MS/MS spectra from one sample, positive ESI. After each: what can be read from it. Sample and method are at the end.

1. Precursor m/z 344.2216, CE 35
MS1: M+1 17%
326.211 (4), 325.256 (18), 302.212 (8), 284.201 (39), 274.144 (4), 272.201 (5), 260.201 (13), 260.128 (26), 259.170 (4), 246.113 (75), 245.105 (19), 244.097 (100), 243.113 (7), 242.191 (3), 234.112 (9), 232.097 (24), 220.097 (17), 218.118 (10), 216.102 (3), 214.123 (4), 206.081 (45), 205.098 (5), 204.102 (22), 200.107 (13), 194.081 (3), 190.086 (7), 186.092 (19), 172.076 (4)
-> Ion formula probably C21H30NO3+. Confidence 0.60. Elutes at 89.5 min.
Fragment ions: 302.212 C19H28NO2+ loss of C2H2O; 284.201 C19H26NO+ loss of C2H4O2; 274.144 C16H20NO3+ loss of C5H10; 272.201 C18H26NO+ loss of C3H4O2; 260.201 C17H26NO+ loss of C4H4O2; 260.128 C15H18NO3+ loss of C6H12; 246.113 C14H16NO3+ loss of C7H14; 245.105 C14H15NO3+•; 244.097 C14H14NO3+; 234.112 C13H16NO3+; 232.097 C13H14NO3+; 220.097 C12H14NO3+; 218.118 C13H16NO2+; 206.081 C11H12NO3+; 204.102 C12H14NO2+; 200.107 C13H14NO+; 190.086 C11H12NO2+; 186.092 C12H12NO+; 172.076 C11H10NO+

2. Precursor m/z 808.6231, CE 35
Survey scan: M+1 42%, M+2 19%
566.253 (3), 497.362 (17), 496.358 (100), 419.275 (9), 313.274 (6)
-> No annotation. Elutes at 89.6 min.

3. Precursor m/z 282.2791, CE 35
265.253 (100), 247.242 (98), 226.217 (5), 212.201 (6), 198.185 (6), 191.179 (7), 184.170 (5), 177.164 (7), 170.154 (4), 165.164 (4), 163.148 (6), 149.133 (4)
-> Composition C18H36NO+; not identified further. Confidence 1.00. Elutes at 89.7 min.
Fragment ions: 265.253 C18H33O+ loss of NH3; 247.242 C18H31+ loss of H2O + NH3; 226.217 C14H28NO+ loss of C4H8; 212.201 C13H26NO+ loss of C5H10; 198.185 C12H24NO+ loss of C6H12; 184.170 C11H22NO+ loss of C7H14

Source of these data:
Listed for the study as a whole: Petroselinum crispum, blank sample
Mass spectrometer: LTQ-FT (Thermo Fisher Scientific)
Sample metadata: cultivar: Paramount; tissue: root; organism: Petroselinum crispum; treatment: cultivation shelf grown
Title: LC-MS analysis of parsley
Repository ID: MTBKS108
